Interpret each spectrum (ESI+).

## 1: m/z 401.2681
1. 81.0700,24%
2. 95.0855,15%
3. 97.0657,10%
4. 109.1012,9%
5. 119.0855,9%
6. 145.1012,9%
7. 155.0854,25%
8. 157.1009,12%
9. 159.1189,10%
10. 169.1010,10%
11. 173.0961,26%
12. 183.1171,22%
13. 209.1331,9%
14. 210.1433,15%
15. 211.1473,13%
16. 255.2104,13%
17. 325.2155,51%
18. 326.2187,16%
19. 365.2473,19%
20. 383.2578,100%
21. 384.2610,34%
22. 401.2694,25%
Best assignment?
The ion is C25H37O4+. Estimated probability 0.99. RT = 4.9 min.
Chance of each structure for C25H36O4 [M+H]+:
  Neocyclocitrinol C, CC(=CC(O)C(C)O)C1CCC2C3=CC(=O)C4CC(=CCC(O)C4)C3CCC12C: 10%
  Cyclocitrinol, CC(O)C=CC(C)(O)C1CCC2C3=CC(=O)C4CC(=CCC(O)C4)C3CCC21C: 9%
  Isocyclocitrinol B, CC=CC(O)C(C)(O)C1CCC2C3=CC(=O)C4CC(=CCC(O)C4)C3CCC21C: 5%
  none of these: 76%
Peaks:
  m/z 401.2694 C25H37O4+ precursor
  m/z 383.2578 C25H35O3+ (loss of H2O)
  m/z 365.2473 C25H33O2+ (loss of 2 H2O)
  m/z 325.2155 C22H29O2+ (loss of C3H8O2)
  m/z 255.2104 C19H27+
  m/z 211.1473 C16H19+
  m/z 209.1331 C16H17+
  m/z 183.1171 C14H15+
  m/z 173.0961 C12H13O+
  m/z 169.1010 C13H13+
  m/z 157.1009 C12H13+
  m/z 155.0854 C12H11+
  m/z 145.1012 C11H13+
  m/z 119.0855 C9H11+
  m/z 109.1012 C8H13+
  m/z 97.0657 C6H9O+
  m/z 95.0855 C7H11+
  m/z 81.0700 C6H9+

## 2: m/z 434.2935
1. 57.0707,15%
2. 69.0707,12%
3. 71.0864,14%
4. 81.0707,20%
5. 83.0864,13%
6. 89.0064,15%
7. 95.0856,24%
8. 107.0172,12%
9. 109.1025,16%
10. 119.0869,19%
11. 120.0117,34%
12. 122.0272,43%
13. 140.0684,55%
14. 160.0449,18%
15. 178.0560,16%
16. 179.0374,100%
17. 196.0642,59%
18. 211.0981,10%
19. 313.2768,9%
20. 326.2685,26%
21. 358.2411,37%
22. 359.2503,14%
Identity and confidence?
C22H44NO5S+; most likely C22H43NO5S as [M+H]+. No structure assigned. Likely class: Carboxylic acids and derivatives. Estimated probability 0.95. RT = 5.4 min.
Chance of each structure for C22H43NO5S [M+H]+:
  CCCCCCCCCCCCCCCC(=O)NC(CSCC(O)CO)C(=O)O: 50%
  CCCCCCCCCCCCCCCC(=O)NC(CSC(CO)CO)C(=O)O: 9%
  none of these: 41%
Peaks:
  m/z 358.2411 C19H36NO3S+ (loss of C3H8O2)
  m/z 326.2685 C19H36NO3+
  m/z 196.0642 C6H14NO4S+
  m/z 179.0374 C6H11O4S+
  m/z 122.0272 C3H8NO2S+
  m/z 120.0117 C3H6NO2S+
  m/z 107.0172 C3H7O2S+
  m/z 95.0856 C7H11+
  m/z 89.0064 C3H5OS+
  m/z 83.0864 C6H11+
  m/z 81.0707 C6H9+
  m/z 71.0864 C5H11+
  m/z 69.0707 C5H9+
  m/z 57.0707 C4H9+

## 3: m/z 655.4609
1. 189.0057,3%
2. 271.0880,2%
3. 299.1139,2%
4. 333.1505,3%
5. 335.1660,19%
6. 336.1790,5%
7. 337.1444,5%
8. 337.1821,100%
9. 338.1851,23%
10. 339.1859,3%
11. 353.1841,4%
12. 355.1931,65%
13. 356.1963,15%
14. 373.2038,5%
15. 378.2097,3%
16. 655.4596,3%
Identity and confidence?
Unassigned. RT = 5.5 min

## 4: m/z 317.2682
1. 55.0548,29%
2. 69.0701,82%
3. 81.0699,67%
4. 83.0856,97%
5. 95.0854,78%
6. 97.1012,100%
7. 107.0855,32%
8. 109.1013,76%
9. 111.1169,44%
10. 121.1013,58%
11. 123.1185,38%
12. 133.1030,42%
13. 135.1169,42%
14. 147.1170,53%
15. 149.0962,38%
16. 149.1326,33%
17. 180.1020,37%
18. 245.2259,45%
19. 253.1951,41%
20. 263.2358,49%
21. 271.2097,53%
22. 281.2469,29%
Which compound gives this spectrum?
C18H37O4+; most likely C18H36O4 as [M+H]+. No structure assigned. Estimated probability 0.95. RT = 4.6 min.
Peaks:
  m/z 281.2469 C18H33O2+ (loss of 2 H2O)
  m/z 263.2358 C18H31O+ (loss of 3 H2O)
  m/z 245.2259 C18H29+ (loss of H8O4)
  m/z 149.1326 C11H17+
  m/z 149.0962 C10H13O+
  m/z 147.1170 C11H15+
  m/z 135.1169 C10H15+
  m/z 121.1013 C9H13+
  m/z 111.1169 C8H15+
  m/z 109.1013 C8H13+
  m/z 107.0855 C8H11+
  m/z 97.1012 C7H13+
  m/z 95.0854 C7H11+
  m/z 83.0856 C6H11+
  m/z 81.0699 C6H9+
  m/z 69.0701 C5H9+
  m/z 55.0548 C4H7+

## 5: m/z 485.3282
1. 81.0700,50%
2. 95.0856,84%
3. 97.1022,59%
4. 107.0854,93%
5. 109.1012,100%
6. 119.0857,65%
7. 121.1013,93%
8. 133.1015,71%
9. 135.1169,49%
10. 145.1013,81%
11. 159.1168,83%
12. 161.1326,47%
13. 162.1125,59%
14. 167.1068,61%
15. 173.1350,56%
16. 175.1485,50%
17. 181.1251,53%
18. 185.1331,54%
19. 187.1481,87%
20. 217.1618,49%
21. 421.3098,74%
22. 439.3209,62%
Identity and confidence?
Best ion formula, uncertain: C30H45O5+. Estimated probability 0.78. RT = 4.6 min.
Peaks:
  m/z 439.3209 C29H43O3+ (loss of CH2O2)
  m/z 421.3098 C29H41O2+ (loss of CH2O2 + H2O)
  m/z 187.1481 C14H19+
  m/z 185.1331 C14H17+
  m/z 175.1485 C13H19+
  m/z 167.1068 C10H15O2+
  m/z 161.1326 C12H17+
  m/z 159.1168 C12H15+
  m/z 145.1013 C11H13+
  m/z 135.1169 C10H15+
  m/z 133.1015 C10H13+
  m/z 121.1013 C9H13+
  m/z 119.0857 C9H11+
  m/z 109.1012 C8H13+
  m/z 107.0854 C8H11+
  m/z 97.1022 C7H13+
  m/z 95.0856 C7H11+
  m/z 81.0700 C6H9+

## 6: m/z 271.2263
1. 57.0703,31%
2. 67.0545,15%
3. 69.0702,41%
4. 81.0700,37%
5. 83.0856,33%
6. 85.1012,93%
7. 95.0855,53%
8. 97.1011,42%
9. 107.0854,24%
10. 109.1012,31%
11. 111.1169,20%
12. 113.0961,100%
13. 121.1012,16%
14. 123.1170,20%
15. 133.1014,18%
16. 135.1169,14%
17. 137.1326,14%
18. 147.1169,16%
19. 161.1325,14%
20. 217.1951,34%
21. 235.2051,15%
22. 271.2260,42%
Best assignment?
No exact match. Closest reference: FA 18:1;O2 ([M+H-H2O]+ 297.2424), shifted by -26.0157 (-C2H2). Ion formula C16H31O3+. The formula is firmer than the structure. RT = 5.3 min.
Peaks:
  m/z 271.2260 C16H31O3+ precursor
  m/z 235.2051 C16H27O+ (loss of 2 H2O)
  m/z 217.1951 C16H25+ (loss of 3 H2O)
  m/z 147.1169 C11H15+
  m/z 137.1326 C10H17+
  m/z 135.1169 C10H15+
  m/z 133.1014 C10H13+
  m/z 123.1170 C9H15+
  m/z 121.1012 C9H13+
  m/z 113.0961 C7H13O+
  m/z 111.1169 C8H15+
  m/z 109.1012 C8H13+
  m/z 107.0854 C8H11+
  m/z 97.1011 C7H13+
  m/z 95.0855 C7H11+
  m/z 85.1012 C6H13+
  m/z 83.0856 C6H11+
  m/z 81.0700 C6H9+
  m/z 69.0702 C5H9+
  m/z 67.0545 C5H7+
  m/z 57.0703 C4H9+

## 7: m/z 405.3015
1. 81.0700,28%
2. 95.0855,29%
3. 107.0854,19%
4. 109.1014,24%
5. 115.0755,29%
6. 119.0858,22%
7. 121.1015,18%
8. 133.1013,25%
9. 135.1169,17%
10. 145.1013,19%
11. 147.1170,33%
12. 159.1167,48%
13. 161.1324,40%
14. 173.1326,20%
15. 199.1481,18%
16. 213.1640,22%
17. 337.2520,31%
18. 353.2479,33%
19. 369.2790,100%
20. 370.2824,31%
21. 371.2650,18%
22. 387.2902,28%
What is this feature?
The ion is C25H41O4+. Estimated probability 1.00. RT = 4.7 min.
Peaks:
  m/z 387.2902 C25H39O3+ (loss of H2O)
  m/z 369.2790 C25H37O2+ (loss of 2 H2O)
  m/z 353.2479 C24H33O2+ (loss of CH8O2)
  m/z 337.2520 C24H33O+ (loss of CH8O3)
  m/z 213.1640 C16H21+
  m/z 199.1481 C15H19+
  m/z 173.1326 C13H17+
  m/z 161.1324 C12H17+
  m/z 159.1167 C12H15+
  m/z 147.1170 C11H15+
  m/z 145.1013 C11H13+
  m/z 135.1169 C10H15+
  m/z 133.1013 C10H13+
  m/z 121.1015 C9H13+
  m/z 119.0858 C9H11+
  m/z 115.0755 C6H11O2+
  m/z 109.1014 C8H13+
  m/z 107.0854 C8H11+
  m/z 95.0855 C7H11+
  m/z 81.0700 C6H9+

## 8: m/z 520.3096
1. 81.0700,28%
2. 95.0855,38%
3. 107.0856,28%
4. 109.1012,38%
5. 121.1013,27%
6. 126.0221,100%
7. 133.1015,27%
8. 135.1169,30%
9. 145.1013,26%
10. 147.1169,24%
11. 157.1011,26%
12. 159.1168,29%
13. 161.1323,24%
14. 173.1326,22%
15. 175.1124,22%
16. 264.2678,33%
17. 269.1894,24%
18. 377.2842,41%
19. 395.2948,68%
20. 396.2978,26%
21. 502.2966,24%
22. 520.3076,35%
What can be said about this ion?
Best ion formula, uncertain: C29H46NO5S+. Estimated probability 0.78. RT = 5.0 min.
Peaks:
  m/z 520.3076 C29H46NO5S+ precursor
  m/z 502.2966 C29H44NO4S+ (loss of H2O)
  m/z 395.2948 C27H39O2+
  m/z 377.2842 C27H37O+
  m/z 269.1894 C19H25O+
  m/z 264.2678 C18H34N+
  m/z 175.1124 C12H15O+
  m/z 173.1326 C13H17+
  m/z 161.1323 C12H17+
  m/z 159.1168 C12H15+
  m/z 157.1011 C12H13+
  m/z 147.1169 C11H15+
  m/z 145.1013 C11H13+
  m/z 135.1169 C10H15+
  m/z 133.1015 C10H13+
  m/z 126.0221 C2H8NO3S+
  m/z 121.1013 C9H13+
  m/z 109.1012 C8H13+
  m/z 107.0856 C8H11+
  m/z 95.0855 C7H11+
  m/z 81.0700 C6H9+

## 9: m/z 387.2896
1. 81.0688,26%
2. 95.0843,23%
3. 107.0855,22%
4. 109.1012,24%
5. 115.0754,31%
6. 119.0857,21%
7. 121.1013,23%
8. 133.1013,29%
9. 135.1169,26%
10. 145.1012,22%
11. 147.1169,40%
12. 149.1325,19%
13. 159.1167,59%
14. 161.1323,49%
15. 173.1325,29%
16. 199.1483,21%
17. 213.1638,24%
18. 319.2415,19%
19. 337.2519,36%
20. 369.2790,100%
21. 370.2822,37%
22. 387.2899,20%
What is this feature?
The ion is C25H39O3+. Estimated probability 1.00. RT = 4.7 min.
Peaks:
  m/z 387.2899 C25H39O3+ precursor
  m/z 369.2790 C25H37O2+ (loss of H2O)
  m/z 337.2519 C24H33O+ (loss of CH6O2)
  m/z 319.2415 C24H31+ (loss of CH8O3)
  m/z 213.1638 C16H21+
  m/z 199.1483 C15H19+
  m/z 173.1325 C13H17+
  m/z 161.1323 C12H17+
  m/z 159.1167 C12H15+
  m/z 149.1325 C11H17+
  m/z 147.1169 C11H15+
  m/z 145.1012 C11H13+
  m/z 135.1169 C10H15+
  m/z 133.1013 C10H13+
  m/z 121.1013 C9H13+
  m/z 119.0857 C9H11+
  m/z 115.0754 C6H11O2+
  m/z 109.1012 C8H13+
  m/z 107.0855 C8H11+
  m/z 81.0688 C6H9+

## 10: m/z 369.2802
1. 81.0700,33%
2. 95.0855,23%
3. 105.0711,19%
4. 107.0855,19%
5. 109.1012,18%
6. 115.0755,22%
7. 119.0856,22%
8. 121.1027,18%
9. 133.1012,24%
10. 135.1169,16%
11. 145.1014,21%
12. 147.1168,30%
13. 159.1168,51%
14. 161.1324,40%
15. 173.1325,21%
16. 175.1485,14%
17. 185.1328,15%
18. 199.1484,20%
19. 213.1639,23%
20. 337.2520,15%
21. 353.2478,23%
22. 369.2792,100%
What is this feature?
The ion is C25H37O2+. Likely class: Steroids and steroid derivatives. Estimated probability 1.00. May be an in-source fragment of scan 7. RT = 4.7 min.
Peaks:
  m/z 369.2792 C25H37O2+ precursor
  m/z 353.2478 C24H33O2+ (loss of CH4)
  m/z 337.2520 C24H33O+ (loss of CH4O)
  m/z 213.1639 C16H21+
  m/z 199.1484 C15H19+
  m/z 185.1328 C14H17+
  m/z 175.1485 C13H19+
  m/z 173.1325 C13H17+
  m/z 161.1324 C12H17+
  m/z 159.1168 C12H15+
  m/z 147.1168 C11H15+
  m/z 145.1014 C11H13+
  m/z 135.1169 C10H15+
  m/z 133.1012 C10H13+
  m/z 119.0856 C9H11+
  m/z 115.0755 C6H11O2+
  m/z 109.1012 C8H13+
  m/z 107.0855 C8H11+
  m/z 95.0855 C7H11+
  m/z 81.0700 C6H9+

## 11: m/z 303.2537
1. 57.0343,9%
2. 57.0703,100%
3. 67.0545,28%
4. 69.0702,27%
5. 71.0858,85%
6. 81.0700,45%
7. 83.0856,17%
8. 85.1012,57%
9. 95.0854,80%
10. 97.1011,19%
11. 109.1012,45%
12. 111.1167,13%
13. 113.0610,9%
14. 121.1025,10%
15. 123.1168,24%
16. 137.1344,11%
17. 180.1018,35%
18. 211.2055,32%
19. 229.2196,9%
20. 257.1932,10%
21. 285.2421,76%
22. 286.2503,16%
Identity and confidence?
C17H34O4, seen as [M+H]+: MG 14:0. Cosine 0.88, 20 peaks. RT = 5.0 min.
Peaks:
  m/z 285.2421 C17H33O3+ (loss of H2O)
  m/z 211.2055 C14H27O+ (loss of C3H8O3)
  m/z 123.1168 C9H15+
  m/z 111.1167 C8H15+
  m/z 109.1012 C8H13+
  m/z 97.1011 C7H13+
  m/z 95.0854 C7H11+
  m/z 85.1012 C6H13+
  m/z 83.0856 C6H11+
  m/z 81.0700 C6H9+
  m/z 71.0858 C5H11+
  m/z 69.0702 C5H9+
  m/z 67.0545 C5H7+
  m/z 57.0703 C4H9+
  m/z 57.0343 C3H5O+

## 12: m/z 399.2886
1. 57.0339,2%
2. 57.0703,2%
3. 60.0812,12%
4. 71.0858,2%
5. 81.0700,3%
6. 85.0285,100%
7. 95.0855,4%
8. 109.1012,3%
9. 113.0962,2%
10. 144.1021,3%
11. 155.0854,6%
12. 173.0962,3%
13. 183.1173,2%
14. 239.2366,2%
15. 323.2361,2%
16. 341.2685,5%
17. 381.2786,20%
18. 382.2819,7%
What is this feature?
Formula only (level 4): ion C26H39O3+; adduct uncertain. RT = 5.2 min.
Peaks:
  m/z 381.2786 C26H37O2+ (loss of H2O)
  m/z 155.0854 C12H11+
  m/z 85.0285 C4H5O2+

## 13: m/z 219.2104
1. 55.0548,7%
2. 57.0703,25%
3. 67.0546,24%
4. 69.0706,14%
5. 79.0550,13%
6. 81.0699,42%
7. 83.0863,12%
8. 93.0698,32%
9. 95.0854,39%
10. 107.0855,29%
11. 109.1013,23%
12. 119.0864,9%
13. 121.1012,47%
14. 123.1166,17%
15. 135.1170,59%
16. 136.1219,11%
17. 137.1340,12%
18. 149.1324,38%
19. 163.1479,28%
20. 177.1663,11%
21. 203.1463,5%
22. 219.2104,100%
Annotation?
The ion is C16H27+. Estimated probability 1.00. RT = 5.2 min.
Peaks:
  m/z 219.2104 C16H27+ precursor
  m/z 163.1479 C12H19+ (loss of C4H8)
  m/z 149.1324 C11H17+ (loss of C5H10)
  m/z 135.1170 C10H15+ (loss of C6H12)
  m/z 123.1166 C9H15+ (loss of C7H12)
  m/z 121.1012 C9H13+ (loss of C7H14)
  m/z 119.0864 C9H11+
  m/z 109.1013 C8H13+
  m/z 107.0855 C8H11+
  m/z 95.0854 C7H11+
  m/z 93.0698 C7H9+
  m/z 83.0863 C6H11+
  m/z 81.0699 C6H9+
  m/z 79.0550 C6H7+
  m/z 69.0706 C5H9+
  m/z 67.0546 C5H7+
  m/z 57.0703 C4H9+
  m/z 55.0548 C4H7+

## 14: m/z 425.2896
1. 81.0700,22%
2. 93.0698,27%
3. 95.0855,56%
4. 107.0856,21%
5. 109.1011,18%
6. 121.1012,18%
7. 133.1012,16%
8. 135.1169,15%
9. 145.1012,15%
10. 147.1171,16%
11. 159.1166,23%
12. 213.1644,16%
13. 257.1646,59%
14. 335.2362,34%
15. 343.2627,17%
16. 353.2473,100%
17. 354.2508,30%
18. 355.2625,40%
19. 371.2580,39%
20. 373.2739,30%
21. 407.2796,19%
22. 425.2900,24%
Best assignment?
C24H41O6+; most likely C24H40O6 as [M+H]+. No structure assigned. Estimated probability 0.94. RT = 4.5 min.
Chance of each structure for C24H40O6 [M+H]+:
  CC(CCC(=O)O)C1CCC2C3C(O)C(O)C4CC(O)CCC4(C)C3CC(O)C12C: 25%
  CC(CCC(=O)O)C1CCC2C3C(O)C(O)C4CC(O)C(O)CC4(C)C3CCC12C: 7%
  CC(CCC(=O)O)C1(O)CCC2C3C(O)CC4(O)CC(O)CCC4(C)C3CCC21C: 5%
  CC(CC(O)C(=O)O)C1CCC2C3C(O)C(O)C4CC(O)CCC4(C)C3CCC12C (in silico): 4%
  none of these: 59%
Peaks:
  m/z 425.2900 C24H41O6+ precursor
  m/z 407.2796 C24H39O5+ (loss of H2O)
  m/z 371.2580 C24H35O3+ (loss of 3 H2O)
  m/z 353.2473 C24H33O2+ (loss of H8O4)
  m/z 343.2627 C23H35O2+ (loss of CH6O4)
  m/z 335.2362 C24H31O+ (loss of H10O5)
  m/z 213.1644 C16H21+
  m/z 159.1166 C12H15+
  m/z 147.1171 C11H15+
  m/z 145.1012 C11H13+
  m/z 135.1169 C10H15+
  m/z 133.1012 C10H13+
  m/z 121.1012 C9H13+
  m/z 109.1011 C8H13+
  m/z 107.0856 C8H11+
  m/z 95.0855 C7H11+
  m/z 93.0698 C7H9+
  m/z 81.0700 C6H9+

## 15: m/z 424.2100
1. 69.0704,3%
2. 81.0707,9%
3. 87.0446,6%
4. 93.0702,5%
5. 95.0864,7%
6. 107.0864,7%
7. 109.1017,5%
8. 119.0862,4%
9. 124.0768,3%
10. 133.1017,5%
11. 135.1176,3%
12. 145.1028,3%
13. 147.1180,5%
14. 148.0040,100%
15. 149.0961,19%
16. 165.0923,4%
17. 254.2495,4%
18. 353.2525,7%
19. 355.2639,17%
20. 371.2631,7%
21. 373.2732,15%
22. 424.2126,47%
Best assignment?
C20H35NNaO5S+; most likely C20H35NO5S as [M+Na]+. No structure assigned. Estimated probability 0.91. RT = 4.7 min.
Peaks:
  m/z 424.2126 C20H35NNaO5S+ precursor
  m/z 149.0961 C10H13O+
  m/z 133.1017 C10H13+
  m/z 109.1017 C8H13+
  m/z 107.0864 C8H11+
  m/z 95.0864 C7H11+
  m/z 93.0702 C7H9+
  m/z 87.0446 C4H7O2+
  m/z 81.0707 C6H9+

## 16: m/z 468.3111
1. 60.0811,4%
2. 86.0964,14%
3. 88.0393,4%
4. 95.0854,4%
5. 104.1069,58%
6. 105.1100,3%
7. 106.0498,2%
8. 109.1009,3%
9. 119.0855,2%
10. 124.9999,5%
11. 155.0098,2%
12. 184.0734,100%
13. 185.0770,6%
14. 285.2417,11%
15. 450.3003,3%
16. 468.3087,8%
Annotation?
LPC 14:0, C22H47NO7P, [M]+ (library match). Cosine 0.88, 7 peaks. RT = 4.9 min.
Peaks:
  m/z 468.3087 C22H47NO7P+ precursor
  m/z 450.3003 C22H45NO6P+ (loss of H2O)
  m/z 285.2417 C17H33O3+
  m/z 184.0734 C5H15NO4P+
  m/z 124.9999 C2H6O4P+
  m/z 104.1069 C5H14NO+
  m/z 86.0964 C5H12N+
  m/z 60.0811 C3H10N+

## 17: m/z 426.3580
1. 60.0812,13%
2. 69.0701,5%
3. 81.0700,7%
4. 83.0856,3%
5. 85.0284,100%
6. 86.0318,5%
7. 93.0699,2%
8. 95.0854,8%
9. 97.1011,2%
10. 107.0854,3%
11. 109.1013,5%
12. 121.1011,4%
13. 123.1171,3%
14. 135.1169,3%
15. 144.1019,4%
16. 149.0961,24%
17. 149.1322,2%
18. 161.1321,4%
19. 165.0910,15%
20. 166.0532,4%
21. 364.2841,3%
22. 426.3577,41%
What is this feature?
acylcarnitine; CAR 18:1; C25H47NO4; [M+H]+. RT = 5.3 min.
Peaks:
  m/z 426.3577 C25H48NO4+ precursor
  m/z 165.0910 C10H13O2+
  m/z 161.1321 C12H17+
  m/z 149.0961 C10H13O+
  m/z 109.1013 C8H13+
  m/z 95.0854 C7H11+
  m/z 85.0284 C4H5O2+
  m/z 81.0700 C6H9+
  m/z 69.0701 C5H9+
  m/z 60.0812 C3H10N+

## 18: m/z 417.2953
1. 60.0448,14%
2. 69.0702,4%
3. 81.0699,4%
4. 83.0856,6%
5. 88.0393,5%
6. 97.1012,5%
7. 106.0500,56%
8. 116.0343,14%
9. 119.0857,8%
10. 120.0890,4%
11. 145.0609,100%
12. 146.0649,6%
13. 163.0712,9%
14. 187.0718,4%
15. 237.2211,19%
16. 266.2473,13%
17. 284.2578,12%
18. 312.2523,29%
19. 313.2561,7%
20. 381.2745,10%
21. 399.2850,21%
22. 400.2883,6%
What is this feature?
C21H41N2O6+; most likely C21H40N2O6 as [M+H]+. No structure assigned. Estimated probability 1.00. RT = 5.1 min.
Chance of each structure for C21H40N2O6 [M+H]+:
  CCCCCCCCCCCCCC(O)CC(=O)NCC(=O)NC(CO)C(=O)O (in silico): 15%
  CC(C)CCCCCCCCCCC(O)CC(=O)NCC(=O)NC(CO)C(=O)O (in silico): 6%
  none of these: 79%
Peaks:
  m/z 399.2850 C21H39N2O5+ (loss of H2O)
  m/z 381.2745 C21H37N2O4+ (loss of 2 H2O)
  m/z 312.2523 C18H34NO3+
  m/z 284.2578 C17H34NO2+
  m/z 266.2473 C17H32NO+
  m/z 237.2211 C16H29O+
  m/z 187.0718 C7H11N2O4+
  m/z 163.0712 C5H11N2O4+
  m/z 145.0609 C5H9N2O3+
  m/z 119.0857 C9H11+
  m/z 116.0343 C4H6NO3+
  m/z 106.0500 C3H8NO3+
  m/z 97.1012 C7H13+
  m/z 88.0393 C3H6NO2+
  m/z 83.0856 C6H11+
  m/z 81.0699 C6H9+
  m/z 69.0702 C5H9+
  m/z 60.0448 C2H6NO+

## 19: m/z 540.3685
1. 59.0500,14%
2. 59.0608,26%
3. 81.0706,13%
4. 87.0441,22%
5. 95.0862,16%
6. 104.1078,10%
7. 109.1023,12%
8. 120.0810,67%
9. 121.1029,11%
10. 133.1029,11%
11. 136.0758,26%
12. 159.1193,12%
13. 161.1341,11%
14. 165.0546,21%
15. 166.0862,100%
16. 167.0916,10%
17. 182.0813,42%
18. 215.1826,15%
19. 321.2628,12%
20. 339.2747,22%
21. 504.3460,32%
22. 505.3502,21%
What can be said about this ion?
[M+H]+ of C33H49NO5. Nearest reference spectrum Phenylalanine conjugated chenodeoxycholic acid, CC(CCC(=O)NC(Cc1ccccc1)C(=O)O)C1CCC2C3C(O)CC4CC(O)CCC4(C)C3CCC12C; the fit is partial, so an isomer is as likely. RT = 5.2 min.
Peaks:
  m/z 504.3460 C33H46NO3+ (loss of 2 H2O)
  m/z 321.2628 C17H37O5+
  m/z 182.0813 C9H12NO3+
  m/z 166.0862 C9H12NO2+
  m/z 165.0546 C9H9O3+
  m/z 136.0758 C8H10NO+
  m/z 120.0810 C8H10N+
  m/z 109.1023 C8H13+
  m/z 104.1078 C5H14NO+
  m/z 95.0862 C7H11+
  m/z 81.0706 C6H9+

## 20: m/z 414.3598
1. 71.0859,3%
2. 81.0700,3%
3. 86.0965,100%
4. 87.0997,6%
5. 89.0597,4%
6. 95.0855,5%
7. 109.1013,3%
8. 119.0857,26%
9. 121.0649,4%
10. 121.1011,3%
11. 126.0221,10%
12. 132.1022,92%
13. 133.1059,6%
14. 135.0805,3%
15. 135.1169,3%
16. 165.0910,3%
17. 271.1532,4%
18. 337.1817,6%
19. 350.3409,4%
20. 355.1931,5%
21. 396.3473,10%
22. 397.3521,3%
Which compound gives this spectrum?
The ion is C24H48NO4+. Estimated probability 1.00. RT = 5.5 min.
Peaks:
  m/z 396.3473 C24H46NO3+ (loss of H2O)
  m/z 350.3409 C23H44NO+ (loss of CH2O2 + H2O)
  m/z 132.1022 C6H14NO2+
  m/z 119.0857 C9H11+
  m/z 95.0855 C7H11+
  m/z 86.0965 C5H12N+

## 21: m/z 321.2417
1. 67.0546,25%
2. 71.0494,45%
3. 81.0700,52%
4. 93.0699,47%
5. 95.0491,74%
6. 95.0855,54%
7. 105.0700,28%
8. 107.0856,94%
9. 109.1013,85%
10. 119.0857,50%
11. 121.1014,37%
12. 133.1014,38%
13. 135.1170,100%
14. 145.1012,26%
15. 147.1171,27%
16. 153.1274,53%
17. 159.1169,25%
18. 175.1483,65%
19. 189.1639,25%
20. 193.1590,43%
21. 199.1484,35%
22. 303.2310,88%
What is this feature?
Level 3: related to the [M+H-2H2O]+ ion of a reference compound, CC1CCC2(CO)C(C(=O)O)=CCCC2C1(C)CCC(CO)CCO, with +H2 (+2.0157 Da). That gives C20H33O3+. Treat the relationship as a lead only. RT = 4.8 min.
Peaks:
  m/z 303.2310 C20H31O2+ (loss of H2O)
  m/z 189.1639 C14H21+
  m/z 175.1483 C13H19+
  m/z 159.1169 C12H15+
  m/z 147.1171 C11H15+
  m/z 145.1012 C11H13+
  m/z 135.1170 C10H15+
  m/z 133.1014 C10H13+
  m/z 121.1014 C9H13+
  m/z 119.0857 C9H11+
  m/z 109.1013 C8H13+
  m/z 107.0856 C8H11+
  m/z 105.0700 C8H9+
  m/z 95.0855 C7H11+
  m/z 93.0699 C7H9+
  m/z 81.0700 C6H9+
  m/z 71.0494 C4H7O+
  m/z 67.0546 C5H7+

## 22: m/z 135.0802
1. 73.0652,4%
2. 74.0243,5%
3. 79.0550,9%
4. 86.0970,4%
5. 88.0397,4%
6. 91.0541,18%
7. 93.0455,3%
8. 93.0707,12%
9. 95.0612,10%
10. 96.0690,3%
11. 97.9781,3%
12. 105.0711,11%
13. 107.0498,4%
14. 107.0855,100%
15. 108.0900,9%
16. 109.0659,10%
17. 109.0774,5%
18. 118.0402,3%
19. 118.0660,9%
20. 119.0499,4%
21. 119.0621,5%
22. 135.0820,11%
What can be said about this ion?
The ion is C9H11O+. Possibly formed in the source. Estimated probability 1.00. RT = 4.9 min.
Peaks:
  m/z 135.0820 C9H11O+ precursor
  m/z 109.0659 C7H9O+ (loss of C2H2)
  m/z 107.0855 C8H11+ (loss of CO)
  m/z 93.0707 C7H9+ (loss of C2H2O)
  m/z 91.0541 C7H7+ (loss of C2H4O)
  m/z 79.0550 C6H7+ (loss of C3H4O)

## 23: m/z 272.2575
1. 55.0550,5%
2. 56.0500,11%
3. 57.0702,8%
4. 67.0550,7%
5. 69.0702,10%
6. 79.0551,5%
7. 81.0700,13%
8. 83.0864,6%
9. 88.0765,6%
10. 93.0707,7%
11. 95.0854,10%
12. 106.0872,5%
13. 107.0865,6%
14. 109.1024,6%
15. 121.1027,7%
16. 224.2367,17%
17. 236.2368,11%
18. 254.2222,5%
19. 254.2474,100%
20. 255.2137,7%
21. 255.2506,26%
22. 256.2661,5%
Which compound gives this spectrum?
C16H34NO2+; most likely C16H33NO2 as [M+H]+. No structure assigned. Estimated probability 0.93. RT = 4.6 min.
Peaks:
  m/z 254.2474 C16H32NO+ (loss of H2O)
  m/z 236.2368 C16H30N+ (loss of 2 H2O)
  m/z 224.2367 C15H30N+ (loss of CH4O2)
  m/z 107.0865 C8H11+
  m/z 106.0872 C4H12NO2+
  m/z 95.0854 C7H11+
  m/z 93.0707 C7H9+
  m/z 88.0765 C4H10NO+
  m/z 83.0864 C6H11+
  m/z 81.0700 C6H9+
  m/z 79.0551 C6H7+
  m/z 69.0702 C5H9+
  m/z 67.0550 C5H7+
  m/z 57.0702 C4H9+
  m/z 56.0500 C3H6N+
  m/z 55.0550 C4H7+

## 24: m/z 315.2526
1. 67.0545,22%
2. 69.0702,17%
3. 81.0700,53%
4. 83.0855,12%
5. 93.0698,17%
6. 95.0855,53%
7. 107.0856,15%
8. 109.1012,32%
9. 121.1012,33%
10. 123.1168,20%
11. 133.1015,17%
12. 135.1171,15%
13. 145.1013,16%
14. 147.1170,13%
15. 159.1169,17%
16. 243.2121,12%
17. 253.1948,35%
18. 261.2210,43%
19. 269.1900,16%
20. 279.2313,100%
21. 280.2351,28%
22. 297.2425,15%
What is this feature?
C18H35O4+; most likely C18H34O4 as [M+H]+. No structure assigned. Estimated probability 0.78. RT = 4.8 min.
Chance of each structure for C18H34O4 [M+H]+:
  18-hydroxy-(9,10)-epoxy-octadecanoate, O=C(O)CCCCCCCC1OC1CCCCCCCCO: 10%
  none of these: 90%
Peaks:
  m/z 297.2425 C18H33O3+ (loss of H2O)
  m/z 279.2313 C18H31O2+ (loss of 2 H2O)
  m/z 261.2210 C18H29O+ (loss of 3 H2O)
  m/z 243.2121 C18H27+ (loss of H8O4)
  m/z 159.1169 C12H15+
  m/z 147.1170 C11H15+
  m/z 145.1013 C11H13+
  m/z 135.1171 C10H15+
  m/z 133.1015 C10H13+
  m/z 123.1168 C9H15+
  m/z 121.1012 C9H13+
  m/z 109.1012 C8H13+
  m/z 107.0856 C8H11+
  m/z 95.0855 C7H11+
  m/z 93.0698 C7H9+
  m/z 83.0855 C6H11+
  m/z 81.0700 C6H9+
  m/z 69.0702 C5H9+
  m/z 67.0545 C5H7+

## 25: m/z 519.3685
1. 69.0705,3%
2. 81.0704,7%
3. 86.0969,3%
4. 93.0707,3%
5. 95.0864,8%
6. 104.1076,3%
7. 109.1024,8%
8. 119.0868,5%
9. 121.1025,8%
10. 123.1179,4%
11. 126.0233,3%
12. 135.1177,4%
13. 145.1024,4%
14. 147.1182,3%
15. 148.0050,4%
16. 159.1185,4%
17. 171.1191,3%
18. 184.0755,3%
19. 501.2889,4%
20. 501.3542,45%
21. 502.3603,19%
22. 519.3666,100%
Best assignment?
C29H52NaO6+; most likely C29H52O6 as [M+Na]+. No structure assigned. Estimated probability 0.92. RT = 4.6 min.
Chance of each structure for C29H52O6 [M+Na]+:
  CCC(CCC(C)C1C(O)C(O)C2C1(C)CCC1C3(C)CCC(O)CC3C(O)CC12O)C(C)CO: 17%
  none of these: 83%
Peaks:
  m/z 519.3666 C29H52NaO6+ precursor
  m/z 501.3542 C29H50NaO5+ (loss of H2O)
  m/z 135.1177 C10H15+
  m/z 123.1179 C9H15+
  m/z 95.0864 C7H11+
  m/z 93.0707 C7H9+
  m/z 81.0704 C6H9+
  m/z 69.0705 C5H9+

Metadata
Sample origin: Mus musculus
MS platform: Q-Exactive
Preparation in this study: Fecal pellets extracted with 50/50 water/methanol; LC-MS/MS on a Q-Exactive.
Sample metadata: dose: 6 weeks; genotype: LDLR knockout; time: collection 10; cage: 7; setting: On counter; latitude and longitude as deposited: 32.84 N, 117.26 W; medium: high-fat diet; treatment: room air control; material: feces; extract: 50/50 water/methanol
Data set: Mouse Fecal Metabolites
